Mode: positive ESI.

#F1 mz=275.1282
79.0552 337 <C6H7+>, 81.0707 371 <C6H9+>, 91.0550 615 <C7H7+>,
93.0705 344 <C7H9+>, 95.0862 317 <C7H11+>, 105.0706 899 <C8H9+>,
107.0864 256 <C8H11+>, 119.0861 753 <C9H11+>, 133.1017 901 <C10H13+>,
137.0602 970 <C8H9O2+>, 147.1173 522 <C11H15+>, 151.0758 1000 <C9H11O2+>,
257.1914 268, 275.1293 362 <C16H19O4+ precursor>
ID: Composition C16H19O4+; not identified further. (p = 1.00). Observed at 768 s.

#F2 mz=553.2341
107.0498 591 <C7H7O+>, 130.0656 243 <C9H8N+>, 137.0602 1000 <C8H9O2+>,
138.0639 99, 146.0608 108 <C9H8NO+>, 188.0711 550 <C11H10NO2+>,
189.0744 64, 294.1131 355 <C18H16NO3+>, 311.1398 261 <C18H19N2O3+>,
400.1559 164 <C25H22NO4+>, 417.1823 484 <C25H25N2O4+>, 418.1847 108,
447.1944 79 <C26H27N2O5+>, 553.2342 103 <C33H33N2O6+ precursor>
ID: Likely formula C33H32N2O6 ([M+H]+, ion C33H33N2O6+). (p = 0.98). Observed at 768 s.

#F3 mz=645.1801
85.0290 42 <C4H5O2+>, 122.0366 38, 137.0601 929 <C8H9O2+>,
138.0637 88, 159.0423 137 <C8H8NaO2+>, 247.0583 344 <C11H12NaO5+>,
248.0622 39, 285.0585 215, 509.1295 52 <C21H26NaO13+>,
645.1797 1000 <C29H34NaO15+ precursor>
ID: Likely formula C29H34O15 ([M+Na]+, ion C29H34NaO15+). (p = 0.95). Observed at 769 s.

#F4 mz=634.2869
107.0494 73 <C7H7O+>, 121.0652 49 <C8H9O+>, 131.0494 174 <C9H7O+>,
137.0600 100 <C8H9O2+>, 153.0550 49 <C8H9O3+>, 177.0538 57,
181.0498 223 <C9H9O4+>, 191.0709 1000 <C11H11O3+>, 192.0747 94,
209.0818 78 <C11H13O4+>, 364.0664 50, 375.1801 56,
383.1508 57 <C22H23O6+>, 419.1712 242 <C22H27O8+>
ID: Likely formula C32H40O12 ([M+NH4]+, ion C32H44NO12+). (p = 0.97). Observed at 769 s.

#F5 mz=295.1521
67.0551 81 <C5H7+>, 69.0708 78 <C5H9+>, 81.0707 88 <C6H9+>,
88.0766 84, 93.0708 80 <C7H9+>, 95.0862 114 <C7H11+>,
107.0861 81 <C8H11+>, 109.1018 74 <C8H13+>, 121.1018 92 <C9H13+>,
177.0554 69, 184.0199 101, 251.1625 149 <C13H24NaO3+ (CO2 lost)>,
277.2168 115, 295.1521 1000 <C14H24NaO5+ precursor>
ID: Composition C14H24NaO5+; not identified further. This ion alone may not settle the call. (p = 0.97). Observed at 770 s.

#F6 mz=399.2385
81.0707 670 <C6H9+>, 85.0292 613 <C4H5O2+>, 93.0706 517 <C7H9+>,
95.0863 538 <C7H11+>, 105.0706 494 <C8H9+>, 106.0505 523,
107.0862 684 <C8H11+>, 125.0967 603 <C8H13O+>, 127.1123 470 <C8H15O+>,
135.1173 756 <C10H15+>, 145.1017 709 <C11H13+>, 161.1330 647 <C12H17+>,
201.1644 471 <C15H21+>, 219.1750 1000 <C15H23O+>
ID: Composition C21H35O7+; not identified further. (p = 1.00). Observed at 770 s.

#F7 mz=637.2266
107.0498 29 <C7H7O+>, 167.0710 16 <C9H11O3+>, 205.0480 23 <C9H10NaO4+>,
361.1052 15, 377.1006 17 <C20H18NaO6+>, 380.1244 33 <C20H21NaO6+•>,
381.1296 14, 392.1241 44 <C21H21NaO6+•>, 393.1289 17,
395.1114 48 <C20H20NaO7+>, 410.1347 128 <C21H23NaO7+•>, 411.1380 38,
441.0981 16, 637.2271 1000 <C32H38NaO12+ precursor>
ID: Likely formula C32H38O12 ([M+Na]+, ion C32H38NaO12+). (p = 1.00). Observed at 771 s.
Structure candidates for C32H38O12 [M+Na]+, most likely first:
- COc1cc(C(O)C(CO)Oc2c(OC)cc(C3Oc4c(OC)cc(C=CCO)cc4C3CO)cc2OC)cc(OC)c1O (in silico) 19%
- none of these 81%

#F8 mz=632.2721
111.0447 253 <C6H7O2+>, 125.0603 216 <C7H9O2+>, 149.0602 210 <C9H9O2+>,
153.0551 1000 <C8H9O3+>, 177.0554 123 <C10H9O3+>, 181.0862 131 <C10H13O3+>,
191.0706 128 <C11H11O3+>, 209.0814 547 <C11H13O4+>, 307.0973 169 <C19H15O4+>,
325.1079 484 <C19H17O5+>, 339.1238 319 <C20H19O5+>, 357.1344 451 <C20H21O6+>,
369.1347 135 <C21H21O6+>, 387.1441 128
ID: Likely formula C32H38O12 ([M+NH4]+, ion C32H42NO12+). (p = 0.99). Observed at 772 s.
Structure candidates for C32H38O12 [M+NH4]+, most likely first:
- buddlenol C, COc1cc(C(O)C(CO)Oc2c(OC)cc(C3OCC4C(c5cc(OC)c(O)c(OC)c5)OCC34)cc2OC)ccc1O 10%
- none of these 90%

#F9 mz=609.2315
85.0291 23, 97.0290 40 <C5H5O2+>, 101.0241 21,
107.0498 1000 <C7H7O+>, 127.0396 33, 189.0528 137 <C9H10NaO3+>,
263.0772 39, 397.1284 24, 412.1502 104 <C21H25NaO7+•>,
413.1540 23, 609.2322 678 <C31H38NaO11+ precursor>
ID: Likely formula C31H38O11 ([M+Na]+, ion C31H38NaO11+). (p = 0.97). Observed at 774 s.

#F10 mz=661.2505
107.0496 81 <C7H7O+>, 137.0601 103 <C8H9O2+>, 149.0603 77 <C9H9O2+>,
167.0709 219 <C9H11O3+>, 181.0500 1000 <C9H9O4+>, 191.0707 71 <C11H11O3+>,
209.0813 166 <C11H13O4+>, 233.0814 133 <C13H13O4+>, 261.0755 43,
401.1223 96, 415.1400 493 <C22H23O8+>, 416.1442 196,
419.1700 78, 433.1497 144
ID: Likely formula C33H40O14 ([M+H]+, ion C33H41O14+). (p = 0.97). Observed at 776 s.

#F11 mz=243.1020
91.0550 220 <C7H7+>, 105.0705 104 <C8H9+>, 107.0497 134 <C7H7O+>,
119.0497 216 <C8H7O+>, 121.0654 290 <C8H9O+>, 123.0447 102 <C7H7O2+>,
133.0653 266 <C9H9O+>, 135.0446 58 <C8H7O2+>, 149.0603 210 <C9H9O2+ (C6H6O lost)>,
165.0703 81 <C13H9+ (C2H6O3 lost)>, 183.0807 70 <C13H11O+ (C2H4O2 lost)>, 210.0683 59 <C14H10O2+•>,
228.0786 58 <C14H12O3+•>, 243.1023 1000 <C15H15O3+ precursor>
ID: Composition C15H15O3+; not identified further. (p = 1.00). Observed at 777 s.

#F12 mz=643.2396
103.0548 153 <C8H7+>, 105.0706 340 <C8H9+>, 107.0496 50 <C7H7O+>,
115.0550 82 <C9H7+>, 131.0500 248 <C9H7O+>, 133.0656 369 <C9H9O+>,
161.0603 627 <C10H9O2+>, 162.0634 85, 163.0760 131 <C10H11O2+>,
167.0710 180 <C9H11O3+>, 181.0503 236 <C9H9O4+>, 191.0709 1000 <C11H11O3+>,
192.0745 151, 193.0866 298 <C11H13O3+>
ID: Composition C33H39O13+; not identified further. (p = 0.98). Observed at 778 s.

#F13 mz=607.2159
361.1055 15 <C20H18NaO5+>, 363.1208 10, 365.1003 9,
377.1008 20 <C20H18NaO6+>, 379.1162 10 <C20H20NaO6+>, 380.1238 33,
381.1290 20, 392.1243 48 <C21H21NaO6+•>, 393.1279 16,
395.1112 48 <C20H20NaO7+>, 396.1151 13, 410.1348 128 <C21H23NaO7+•>,
411.1384 41, 607.2169 1000 <C31H36NaO11+ precursor>
ID: Likely formula C31H36O11 ([M+Na]+, ion C31H36NaO11+). (p = 0.97). Observed at 781 s.
Structure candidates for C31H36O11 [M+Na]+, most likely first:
- buddlenol B, COc1cc(C(O)C(CO)Oc2c(OC)cc(C3Oc4c(OC)cc(C=CCO)cc4C3CO)cc2OC)ccc1O 47%
- none of these 53%

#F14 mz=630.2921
111.0448 218 <C6H7O2+>, 137.0601 225 <C8H9O2+>, 153.0551 917 <C8H9O3+>,
167.0708 321 <C9H11O3+>, 181.0501 774 <C9H9O4+>, 325.1082 636 <C19H17O5+>,
326.1114 157, 339.1231 197, 357.1345 1000 <C20H21O6+>,
358.1388 216, 387.1449 663 <C21H23O7+>, 388.1497 180,
415.1403 470 <C22H23O8+>, 433.1495 136
ID: Likely formula C33H40O11 ([M+NH4]+, ion C33H44NO11+). (p = 0.99). Observed at 783 s.

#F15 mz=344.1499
69.0344 62 <C4H5O+>, 89.0603 36, 107.0498 57 <C7H7O+>,
135.0448 45 <C8H7O2+>, 145.0288 63 <C9H5O2+>, 149.0602 66 <C9H9O2+>,
151.0757 59 <C9H11O2+>, 163.0394 106 <C9H7O3+>, 177.0552 1000 <C10H9O3+>,
178.0586 116, 255.1022 133 <C16H15O3+ (C3H7NO2 lost)>, 299.0933 38,
327.2005 40, 344.1509 114 <C19H22NO5+ precursor>
ID: Composition C19H22NO5+; not identified further. (p = 1.00). Observed at 786 s.

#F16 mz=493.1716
107.0498 585 <C7H7O+>, 108.0532 182, 165.0707 83 <C13H9+>,
183.0809 108 <C13H11O+>, 211.0759 308 <C14H11O2+>, 239.0709 122 <C15H11O3+>,
240.0779 93, 256.0736 123 <C15H12O4+•>, 271.0973 175 <C16H15O4+>,
285.0758 87, 299.0925 344 <C17H15O5+>, 300.0984 118,
331.1186 1000 <C18H19O6+>, 332.1220 170
ID: Composition C24H29O11+; not identified further. (p = 0.99). Observed at 786 s.

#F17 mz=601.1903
81.0341 35 <C5H5O+>, 85.0289 29, 107.0499 851 <C7H7O+>,
108.0533 50, 137.0597 36 <C8H9O2+>, 153.0546 30,
167.0706 125 <C9H11O3+>, 180.1905 29, 221.7458 32,
233.0815 34, 247.0592 375 <C11H12NaO5+>, 271.0790 108,
397.1239 29, 601.1906 1000 <C28H34NaO13+ precursor>
ID: Likely formula C28H34O13 ([M+Na]+, ion C28H34NaO13+). (p = 0.94). Observed at 787 s.

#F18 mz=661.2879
124.0763 190 <C7H10NO+>, 136.0761 173 <C8H10NO+>, 164.0710 401 <C9H10NO2+>,
166.0866 123 <C9H12NO2+>, 167.0706 126 <C9H11O3+>, 172.0399 353 <C10H6NO2+>,
182.0824 177 <C9H12NO3+>, 190.0506 192 <C10H8NO3+>, 204.0662 1000 <C11H10NO3+>,
325.1201 332 <C18H17N2O4+>, 343.1291 207 <C15H21NO8+•>, 357.1455 307 <C19H21N2O5+>,
629.2590 248, 661.2895 142 <C35H41N4O9+ precursor>
ID: Likely formula C35H40N4O9 ([M+H]+, ion C35H41N4O9+). Class: Tetrapyrroles and derivatives. (p = 0.97). Observed at 787 s.

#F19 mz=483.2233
69.0344 35, 85.0292 92 <C4H5O2+>, 105.0706 37,
127.0396 49 <C6H7O3+>, 147.0809 83 <C10H11O+>, 159.1174 73 <C12H15+>,
161.0966 49 <C11H13O+>, 175.1125 39, 175.1485 44 <C13H19+>,
199.1490 33, 217.1593 130 <C15H21O+>, 235.1698 1000 <C15H23O2+>,
236.1733 167, 483.2223 76 <C24H35O10+ precursor>
ID: Composition C24H35O10+; not identified further. (p = 0.97). Observed at 789 s.

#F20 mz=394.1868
56.0504 37, 74.0607 132, 85.0290 49 <C4H5O2+>,
91.0549 91 <C7H7+>, 102.0557 106, 105.0705 562 <C8H9+>,
107.0497 302 <C7H7O+>, 109.0655 47 <C7H9O+>, 120.0661 115,
137.0602 363 <C8H9O2+>, 138.0629 80, 215.1072 1000 <C14H15O2+>,
216.1100 149, 376.2498 96
ID: Likely formula C20H24O7 ([M+NH4]+, ion C20H28NO7+). (p = 0.99). Observed at 792 s.
Structure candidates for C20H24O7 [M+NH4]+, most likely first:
- OCC1OC(Oc2cc(O)cc(CCc3ccccc3)c2)C(O)C(O)C1O (in silico) 14%
- OCC1OC(Oc2ccc(CCc3ccccc3)c(O)c2)C(O)C(O)C1O 3%
- none of these 83%

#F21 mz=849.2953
107.0499 16, 175.0372 246 <C8H8NaO3+>, 205.0478 42 <C9H10NaO4+>,
230.0564 19, 451.1385 29 <C23H24NaO8+>, 455.1350 16,
456.1407 38, 457.1461 15, 469.1486 433 <C23H26NaO9+>,
470.1521 112, 483.1639 17, 653.2238 19 <C32H38NaO13+>,
831.2750 24, 849.2963 1000 <C42H50NaO17+ precursor>
ID: Likely formula C42H50O17 ([M+Na]+, ion C42H50NaO17+). (p = 0.92). Observed at 794 s.

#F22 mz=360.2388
60.0454 419 <C2H6NO+>, 81.0705 343 <C6H9+>, 95.0863 471 <C7H11+>,
97.0657 119 <C6H9O+>, 106.0506 1000 <C3H8NO3+>, 107.0858 214 <C8H11+>,
159.0918 120, 163.1120 381 <C11H15O+>, 167.0708 184 <C9H11O3+>,
270.1711 220 <C14H24NO4+ (C4H10O2 lost)>, 288.1813 711 <C14H26NO5+ (C4H8O lost)>, 289.1830 250,
318.0734 216, 333.0973 119
ID: Likely formula C18H33NO6 ([M+H]+, ion C18H34NO6+). (p = 0.96). Observed at 795 s.

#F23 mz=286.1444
81.0706 71 <C6H9+>, 91.0550 130 <C7H7+>, 95.0862 76 <C7H11+>,
105.0706 320 <C8H9+>, 106.0506 67 <C3H8NO3+>, 109.1017 43 <C8H13+>,
119.0496 50 <C8H7O+>, 121.1017 39, 137.0602 1000 <C8H9O2+>,
138.0636 82, 154.0867 371 <C8H12NO2+>, 255.1024 154 <C16H15O3+ (CH5N lost)>,
256.1055 38, 286.1442 209 <C17H20NO3+ precursor>
ID: Likely formula C17H19NO3 ([M+H]+, ion C17H20NO3+). (p = 0.99). Observed at 795 s.
Structure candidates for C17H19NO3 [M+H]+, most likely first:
- N-[2-(3,4-dihydroxyphenyl)ethyl]-3-phenylpropanamide, O=C(CCc1ccccc1)NCCc1ccc(O)c(O)c1 24%
- none of these 76%

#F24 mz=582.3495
69.0707 360 <C5H9+>, 81.0707 725 <C6H9+>, 85.0292 517 <C4H5O2+>,
93.0706 363 <C7H9+>, 95.0863 660 <C7H11+>, 107.0859 399 <C8H11+>,
109.1019 690 <C8H13+>, 121.1017 480 <C9H13+>, 123.1175 372 <C9H15+>,
135.1174 350 <C10H15+>, 149.1331 830 <C11H17+>, 205.1958 845 <C15H25+>,
223.2063 1000 <C15H27O+>, 553.1716 295
ID: Likely formula C27H48O12 ([M+NH4]+, ion C27H52NO12+). (p = 0.99). Observed at 796 s.

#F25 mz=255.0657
57.0709 61, 85.0656 62, 93.0706 58,
95.0863 60, 171.0445 69 <C11H7O2+ (C4H4O2 lost)>, 197.0967 91,
207.0808 67, 212.0474 577 <C13H8O3+•>, 213.0509 120,
219.1393 58, 227.0709 1000 <C14H11O3+ (CO lost)>, 228.0742 222,
237.1486 211, 255.0660 789 <C15H11O4+ precursor>
ID: Composition C15H11O4+; not identified further. (p = 0.98). Observed at 797 s.

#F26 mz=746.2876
61.0292 31, 69.0343 87 <C4H5O+>, 85.0292 641 <C4H5O2+>,
91.0395 84 <C3H7O3+>, 97.0291 35, 107.0498 34,
127.0394 277 <C6H7O3+>, 145.0500 251 <C6H9O4+>, 163.0605 879 <C6H11O5+>,
211.0764 37, 225.0918 80 <C15H13O2+>, 243.1024 1000 <C15H15O3+>,
244.1054 119, 325.1139 249 <C12H21O10+>
ID: Likely formula C33H44O18 ([M+NH4]+, ion C33H48NO18+). Class: Stilbenes. (p = 0.99). Observed at 799 s.

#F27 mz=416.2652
60.0453 244 <C2H6NO+>, 67.0550 147 <C5H7+>, 81.0703 143 <C6H9+>,
93.0705 153 <C7H9+>, 106.0504 277 <C3H8NO3+>, 107.0498 399 <C7H7O+>,
133.1016 149 <C10H13+>, 137.0600 377 <C8H9O2+>, 167.0709 1000 <C9H11O3+>,
173.0600 198 <C11H9O2+>, 181.0501 948 <C9H9O4+>, 191.0714 339 <C11H11O3+>,
195.0663 258 <C10H11O4+>, 380.2435 204
ID: Likely formula C21H37NO7 ([M+H]+, ion C21H38NO7+). (p = 0.94). Observed at 799 s.

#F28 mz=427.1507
70.0659 799 <C4H8N+>, 73.0292 301 <C3H5O2+>, 81.0707 233 <C6H9+>,
95.0860 224 <C7H11+>, 107.0495 1000 <C7H7O+>, 130.0653 274 <C9H8N+>,
137.0595 197 <C8H9O2+>, 159.0922 393 <C10H11N2+>, 188.0719 278 <C11H10NO2+>,
255.1000 224, 275.1029 221, 321.1094 651 <C15H17N2O6+>,
352.1613 189, 367.2099 290
ID: Likely formula C22H22N2O7 ([M+H]+, ion C22H23N2O7+). (p = 0.90). Observed at 799 s.

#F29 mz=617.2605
137.0600 773 <C8H9O2+>, 163.0756 70 <C10H11O2+>, 167.0707 1000 <C9H11O3+>,
181.0498 77 <C9H9O4+>, 189.0909 71, 219.1017 176,
221.0819 156 <C12H13O4+>, 263.1077 79 <C18H15O2+>, 287.0922 80 <C16H15O5+>,
291.1017 144, 317.1026 81, 341.1387 315,
359.1506 379 <C20H23O6+>, 421.1880 73 <C22H29O8+>
ID: Likely formula C32H40O12 ([M+H]+, ion C32H41O12+). (p = 0.98). Observed at 802 s.

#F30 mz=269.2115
67.0550 129 <C5H7+>, 69.0708 146 <C5H9+>, 81.0341 140 <C5H5O+>,
81.0707 210 <C6H9+>, 85.0291 92 <C4H5O2+>, 91.0548 120 <C7H7+>,
93.0704 112 <C7H9+>, 95.0863 217 <C7H11+>, 107.0860 118 <C8H11+>,
109.1022 143 <C8H13+>, 121.1017 118 <C9H13+>, 126.0557 223,
137.0602 1000 <C8H9O2+>, 251.2016 124 <C16H27O2+ (H2O lost)>
ID: Composition C16H29O3+; not identified further. (p = 0.97). Observed at 802 s.

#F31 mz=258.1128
164.0707 44 <C9H10NO2+ (C6H6O lost)>, 171.0807 45 <C12H11O+ (C3H5NO2 lost)>, 181.0656 123 <C13H9O+ (C2H7NO2 lost)>,
183.0806 62 <C13H11O+ (C2H5NO2 lost)>, 185.0966 57 <C13H13O+ (C2H3NO2 lost)>, 195.0816 46 <C14H11O+ (CH5NO2 lost)>,
198.0679 86, 199.0753 154, 213.0915 649 <C14H13O2+ (CH3NO lost)>,
227.0708 382 <C14H11O3+ (CH5N lost)>, 230.1181 63 <C14H16NO2+ (CO lost)>, 241.0865 1000 <C15H13O3+ (NH3 lost)>,
244.0736 46, 258.1115 316 <C15H16NO3+ precursor>
ID: Composition C15H16NO3+; not identified further. (p = 0.98). Observed at 803 s.

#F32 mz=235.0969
81.0343 256 <C5H5O+>, 81.0706 387 <C6H9+>, 93.0706 289 <C7H9+>,
95.0862 241 <C7H11+>, 105.0705 238 <C8H9+>, 107.0862 287 <C8H11+>,
117.0705 454 <C9H9+>, 145.0653 728 <C10H9O+ (C3H6O3 lost)>, 147.0807 341 <C10H11O+ (C3H4O3 lost)>,
173.0602 1000 <C11H9O2+ (C2H6O2 lost)>, 190.0634 468 <C11H10O3+•>, 194.0814 283,
205.0853 300, 217.0855 318
ID: Composition C13H15O4+; not identified further. (p = 0.99). Observed at 804 s.

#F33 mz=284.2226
67.0550 463 <C5H7+>, 81.0707 1000 <C6H9+>, 93.0707 391 <C7H9+>,
95.0862 933 <C7H11+>, 102.0555 492 <C4H8NO2+>, 107.0862 374 <C8H11+>,
109.1016 424 <C8H13+>, 121.0652 606 <C8H9O+>, 121.1015 381 <C9H13+>,
147.0444 308, 177.1640 292 <C13H21+>, 253.0853 315,
267.1960 306 <C16H27O3+ (NH3 lost)>, 284.2226 426 <C16H30NO3+ precursor>
ID: Composition C16H30NO3+; not identified further. (p = 1.00). Observed at 805 s.

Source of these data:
Organism: Cyrtopodium glutiniferum
Acquired on: Q Exactive Plus
Preparation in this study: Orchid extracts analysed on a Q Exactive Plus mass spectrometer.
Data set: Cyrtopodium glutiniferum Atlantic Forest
